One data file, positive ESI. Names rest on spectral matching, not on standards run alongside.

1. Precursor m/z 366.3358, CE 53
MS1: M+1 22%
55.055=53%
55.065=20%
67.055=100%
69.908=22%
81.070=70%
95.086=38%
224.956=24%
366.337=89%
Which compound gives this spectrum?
The ion is C23H44NO2+. Estimated probability 0.99. Retention 1676 s.
Peaks:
  366.337 precursor
  95.086 C7H11+
  81.070 C6H9+
  67.055 C5H7+
  55.055 C4H7+

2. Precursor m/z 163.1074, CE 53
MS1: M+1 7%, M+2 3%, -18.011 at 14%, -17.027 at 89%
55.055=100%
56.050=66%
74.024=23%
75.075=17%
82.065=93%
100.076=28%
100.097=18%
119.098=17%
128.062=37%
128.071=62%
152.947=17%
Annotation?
[M+H]+ of C6H14N2O3. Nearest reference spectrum 5-hydroxylysine, NCC(O)CCC(N)C(=O)O; the fit is partial, so an isomer is as likely. Class: Organic acids and derivatives / Carboxylic acids and derivatives. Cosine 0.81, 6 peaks. Retention 1062 s.
Peaks:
  128.071 C6H10NO2+ loss of H2O + NH3
  100.076 C5H10NO+ loss of CH5NO2
  82.065 C5H8N+ loss of CH7NO3
  74.024 C2H4NO2+ loss of C4H11NO
  56.050 C3H6N+ loss of C3H9NO3
  55.055 C4H7+ loss of C2H8N2O3

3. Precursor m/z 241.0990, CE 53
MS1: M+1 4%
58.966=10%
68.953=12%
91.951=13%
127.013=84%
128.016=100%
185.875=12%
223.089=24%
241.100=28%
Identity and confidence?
No annotation. Retention 1299 s.

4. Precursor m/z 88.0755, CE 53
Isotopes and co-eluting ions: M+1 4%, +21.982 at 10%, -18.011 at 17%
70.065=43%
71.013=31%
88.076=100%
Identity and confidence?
C4H10NO+; most likely C4H9NO as [M+H]+. No structure assigned. Estimated probability 0.93. Retention 1111 s.
Chance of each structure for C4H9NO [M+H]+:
  17% 2-(1-Aziridinyl)ethanol, OCCN1CC1
  6% pyrrolidin-3-ol, OC1CCNC1
  6% Morpholine, C1COCCN1
  4% 3-aminobutan-2-one, CC(=O)C(C)N
  67% something else
Peaks:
  88.076 precursor
  70.065 C4H8N+ loss of H2O

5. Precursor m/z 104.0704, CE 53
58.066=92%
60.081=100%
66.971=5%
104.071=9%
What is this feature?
C4H10NO2+; most likely C4H9NO2 as [M+H]+. No structure assigned. Estimated probability 0.92. Retention 1847 s.
Chance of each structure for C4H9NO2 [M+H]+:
  30% Dimethylglycine, CN(C)CC(=O)O
  9% N-Ethylglycine, CCNCC(=O)O
  4% 3-amino-1-hydroxybutan-2-one, CC(N)C(=O)CO
  57% something else
Peaks:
  104.071 precursor
  60.081 C3H10N+ loss of CO2
  58.066 C3H8N+ loss of CH2O2

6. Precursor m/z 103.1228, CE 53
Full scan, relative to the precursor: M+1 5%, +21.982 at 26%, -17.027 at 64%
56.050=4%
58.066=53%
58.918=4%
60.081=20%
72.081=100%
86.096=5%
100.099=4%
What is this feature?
C5H15N2+; most likely C5H14N2 as [M+H]+. No structure assigned. Class: Organonitrogen compounds. Estimated probability 0.98. Retention 1217 s.
Peaks:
  86.096 C5H12N+ loss of NH3
  72.081 C4H10N+ loss of CH5N
  60.081 C3H10N+ loss of C2H5N
  58.066 C3H8N+ loss of C2H7N
  56.050 C3H6N+ loss of C2H9N

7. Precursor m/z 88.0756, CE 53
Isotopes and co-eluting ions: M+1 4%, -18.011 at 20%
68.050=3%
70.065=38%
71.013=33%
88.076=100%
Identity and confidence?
C4H10NO+; most likely C4H9NO as [M+H]+. No structure assigned. Estimated probability 0.93. Retention 1134 s.
Chance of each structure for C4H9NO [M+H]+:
  17% 2-(1-Aziridinyl)ethanol, OCCN1CC1
  6% pyrrolidin-3-ol, OC1CCNC1
  6% Morpholine, C1COCCN1
  4% 3-aminobutan-2-one, CC(=O)C(C)N
  67% something else
Peaks:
  88.076 precursor
  70.065 C4H8N+ loss of H2O

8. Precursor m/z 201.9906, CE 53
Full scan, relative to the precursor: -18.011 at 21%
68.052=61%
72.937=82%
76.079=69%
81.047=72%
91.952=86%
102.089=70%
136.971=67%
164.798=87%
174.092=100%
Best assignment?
No annotation. Retention 1382 s.

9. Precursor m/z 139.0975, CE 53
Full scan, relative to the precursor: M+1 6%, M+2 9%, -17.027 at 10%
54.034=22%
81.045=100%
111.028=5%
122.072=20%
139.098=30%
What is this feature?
The ion is C6H11N4+. Estimated probability 1.00. Retention 1086 s.
Peaks:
  139.098 precursor
  122.072 C6H8N3+ loss of NH3
  81.045 C4H5N2+ loss of C2H6N2
  54.034 C3H4N+ loss of C3H7N3

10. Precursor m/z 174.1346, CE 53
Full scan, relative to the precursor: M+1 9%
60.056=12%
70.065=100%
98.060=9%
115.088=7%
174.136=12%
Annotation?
C6H16N5O+; most likely C6H15N5O as [M+H]+. No structure assigned. Estimated probability 0.99. Retention 1322 s.
Chance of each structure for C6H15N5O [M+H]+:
  25% 2-amino-5-carbamimidamidopentanimidic acid, N=C(N)NCCCC(N)C(N)=O
  75% something else
Peaks:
  174.136 precursor
  115.088 C5H11N2O+ loss of CH5N3
  70.065 C4H8N+ loss of C2H8N4O

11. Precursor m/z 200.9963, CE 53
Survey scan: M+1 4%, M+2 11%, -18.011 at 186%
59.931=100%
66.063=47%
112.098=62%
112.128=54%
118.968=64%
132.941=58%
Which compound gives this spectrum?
Unassigned. Retention 1335 s.

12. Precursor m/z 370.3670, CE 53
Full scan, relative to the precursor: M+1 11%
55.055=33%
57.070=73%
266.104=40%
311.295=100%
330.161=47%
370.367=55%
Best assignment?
The ion is C23H48NO2+. Estimated probability 0.94. Retention 1703 s.
Peaks:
  370.367 precursor
  311.295 C20H39O2+ loss of C3H9N
  57.070 C4H9+
  55.055 C4H7+

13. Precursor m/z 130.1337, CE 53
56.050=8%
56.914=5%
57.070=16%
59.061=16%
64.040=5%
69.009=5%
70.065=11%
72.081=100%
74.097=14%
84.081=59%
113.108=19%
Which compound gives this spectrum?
C6H16N3+; most likely C6H15N3 as [M+H]+. No structure assigned. Class: Organonitrogen compounds. Estimated probability 0.98. Retention 1122 s.
Chance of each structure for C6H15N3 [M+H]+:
  20% N=CCNCCCCN (in silico)
  80% something else
Peaks:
  113.108 C6H13N2+ loss of NH3
  84.081 C5H10N+ loss of CH6N2
  74.097 C4H12N+ loss of C2H4N2
  72.081 C4H10N+ loss of C2H6N2
  70.065 C4H8N+ loss of C2H8N2
  59.061 C2H7N2+ loss of C4H9N
  57.070 C4H9+ loss of C2H7N3
  56.050 C3H6N+ loss of C3H10N2

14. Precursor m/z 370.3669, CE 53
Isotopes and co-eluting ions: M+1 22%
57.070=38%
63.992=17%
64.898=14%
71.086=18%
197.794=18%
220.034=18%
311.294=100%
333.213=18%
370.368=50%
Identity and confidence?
The ion is C23H48NO2+. Estimated probability 0.93. Retention 1733 s.
Peaks:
  370.368 precursor
  311.294 C20H39O2+ loss of C3H9N
  71.086 C5H11+
  57.070 C4H9+

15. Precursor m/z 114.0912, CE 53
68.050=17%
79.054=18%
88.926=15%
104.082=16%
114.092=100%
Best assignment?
The ion is C6H12NO+. Estimated probability 0.97. Retention 1493 s.
Chance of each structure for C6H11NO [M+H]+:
  12% 8-oxa-3-azabicyclo[3.2.1]octane, C1CC2CNCC1O2
  5% 7-oxabicyclo[2.2.1]heptan-2-amine, NC1CC2CCC1O2
  4% 3-oxa-8-azabicyclo[3.2.1]octane, C1CC2COCC1N2
  79% something else
Peaks:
  114.092 precursor
  79.054 C6H7+ loss of H2O + NH3
  68.050 C4H6N+ loss of C2H6O

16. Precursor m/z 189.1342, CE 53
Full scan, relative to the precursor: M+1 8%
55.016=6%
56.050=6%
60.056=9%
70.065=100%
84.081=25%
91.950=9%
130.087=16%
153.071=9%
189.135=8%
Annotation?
C7H17N4O2+; most likely C7H16N4O2 as [M+H]+. No structure assigned. Class: Carboxylic acids and derivatives. Estimated probability 0.96. Retention 1076 s.
Chance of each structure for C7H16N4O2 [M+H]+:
  22% Arginine methyl ester, COC(=O)C(N)CCCN=C(N)N
  78% something else
Peaks:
  189.135 precursor
  130.087 C6H12NO2+ loss of CH5N3
  84.081 C5H10N+ loss of C2H7N3O2
  70.065 C4H8N+ loss of C3H9N3O2
  56.050 C3H6N+ loss of C4H11N3O2

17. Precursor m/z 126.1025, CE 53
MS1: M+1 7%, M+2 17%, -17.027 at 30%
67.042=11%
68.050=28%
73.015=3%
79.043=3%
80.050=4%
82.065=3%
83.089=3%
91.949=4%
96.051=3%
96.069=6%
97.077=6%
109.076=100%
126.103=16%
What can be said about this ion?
C6H12N3+; most likely C6H11N3 as [M+H]+. No structure assigned. Class: Organonitrogen compounds. Estimated probability 0.99. Retention 1124 s.
Peaks:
  126.103 precursor
  109.076 C6H9N2+ loss of NH3
  97.077 C5H9N2+ loss of CH3N
  80.050 C5H6N+ loss of CH6N2
  68.050 C4H6N+ loss of C2H6N2

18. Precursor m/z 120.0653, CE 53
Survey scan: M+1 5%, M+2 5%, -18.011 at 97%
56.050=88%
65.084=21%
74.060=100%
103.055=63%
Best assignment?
C4H10NO3+; most likely C4H9NO3 as [M+H]+. No structure assigned. Class: Carboxylic acids and derivatives. Estimated probability 0.98. Retention 1049 s.
Chance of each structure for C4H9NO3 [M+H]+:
  39% threonine, CC(O)C(N)C(=O)O
  6% Homoserine, NC(CCO)C(=O)O
  55% something else
Peaks:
  74.060 C3H8NO+ loss of CH2O2
  56.050 C3H6N+ loss of CH2O2 + H2O

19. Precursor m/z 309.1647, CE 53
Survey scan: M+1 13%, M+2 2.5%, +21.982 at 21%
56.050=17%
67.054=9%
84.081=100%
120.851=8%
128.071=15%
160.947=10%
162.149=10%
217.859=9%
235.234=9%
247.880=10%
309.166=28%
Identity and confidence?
The ion is C12H25N2O7+. Estimated probability 0.99. Retention 1059 s.
Chance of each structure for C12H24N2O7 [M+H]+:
  13% fructosyl-lysine, NC(CCCCNCC(=O)C(O)C(O)C(O)CO)C(=O)O
  7% NCCCCC(NC1OC(CO)C(O)C(O)C1O)C(=O)O
  4% NC(CCCCNCC1(O)OCC(O)C(O)C1O)C(=O)O
  4% e-Fructoselysine, NC(CCCCNCC1(O)OC(CO)C(O)C1O)C(=O)O
  72% something else
Peaks:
  309.166 precursor
  162.149 C8H20NO2+ loss of C4H5NO5
  128.071 C6H10NO2+ loss of C6H15NO5
  84.081 C5H10N+
  67.054 C5H7+
  56.050 C3H6N+

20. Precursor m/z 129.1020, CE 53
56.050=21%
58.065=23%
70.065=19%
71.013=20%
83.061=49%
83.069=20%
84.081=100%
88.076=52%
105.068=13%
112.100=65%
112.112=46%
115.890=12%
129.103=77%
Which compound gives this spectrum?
The ion is C6H13N2O+. Estimated probability 1.00. Retention 1049 s.
Peaks:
  129.103 precursor
  88.076 C4H10NO+ loss of C2H3N
  84.081 C5H10N+ loss of CH3NO
  83.061 C4H7N2+ loss of C2H6O
  70.065 C4H8N+ loss of C2H5NO
  58.065 C3H8N+ loss of C3H5NO
  56.050 C3H6N+ loss of C3H7NO

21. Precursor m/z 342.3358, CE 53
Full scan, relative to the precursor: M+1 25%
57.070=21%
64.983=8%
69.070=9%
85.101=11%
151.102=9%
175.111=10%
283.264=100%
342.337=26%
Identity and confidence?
C21H44NO2+; most likely C21H44NO2 as [M]+. No structure assigned. Class: Organonitrogen compounds. Estimated probability 0.92. Retention 1716 s.
Chance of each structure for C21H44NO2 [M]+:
  55% hexadecanoylcholine, CCCCCCCCCCCCCCCC(=O)OCC[N+](C)(C)C
  45% something else
Peaks:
  342.337 precursor
  283.264 C18H35O2+ loss of C3H9N
  85.101 C6H13+
  69.070 C5H9+
  57.070 C4H9+

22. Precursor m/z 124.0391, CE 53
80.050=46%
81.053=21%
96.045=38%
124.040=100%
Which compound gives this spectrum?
C6H6NO2+; most likely C6H5NO2 as [M+H]+. No structure assigned. Class: Pyridines and derivatives. Estimated probability 0.97. Retention 1461 s.
Chance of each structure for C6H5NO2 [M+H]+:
  32% nicotinic acid, O=C(O)c1cccnc1
  18% Isonicotinic acid, O=C(O)c1ccncc1
  50% something else
Peaks:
  124.040 precursor
  96.045 C5H6NO+ loss of CO
  80.050 C5H6N+ loss of CO2

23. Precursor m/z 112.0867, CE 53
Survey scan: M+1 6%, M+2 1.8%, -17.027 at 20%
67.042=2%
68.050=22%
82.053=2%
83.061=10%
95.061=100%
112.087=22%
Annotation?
C5H9N3, seen as [M+H]+. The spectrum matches Histamine, NCCc1c[nH]cn1 (MSI level 2). Compound class: Organic nitrogen compounds / Organonitrogen compounds. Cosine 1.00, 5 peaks. Retention 1190 s.
Peaks:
  112.087 precursor
  95.061 C5H7N2+ loss of NH3
  83.061 C4H7N2+ loss of CH3N
  68.050 C4H6N+ loss of CH4N2

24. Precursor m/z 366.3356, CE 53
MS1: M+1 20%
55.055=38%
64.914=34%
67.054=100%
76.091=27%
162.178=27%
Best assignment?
The ion is C23H44NO2+. Estimated probability 0.96. Retention 1653 s.
Peaks:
  67.054 C5H7+
  55.055 C4H7+

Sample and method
Sample origin: Rattus norvegicus
Instrument: Thermo Q Exactive Orbitrap
Study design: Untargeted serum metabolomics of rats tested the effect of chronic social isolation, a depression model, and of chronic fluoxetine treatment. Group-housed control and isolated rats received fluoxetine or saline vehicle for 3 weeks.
Time: 3 weeks treatment
Health: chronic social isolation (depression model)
Treatment: fluoxetine
Material: serum
Dose: 15 mg/kg/day
Study: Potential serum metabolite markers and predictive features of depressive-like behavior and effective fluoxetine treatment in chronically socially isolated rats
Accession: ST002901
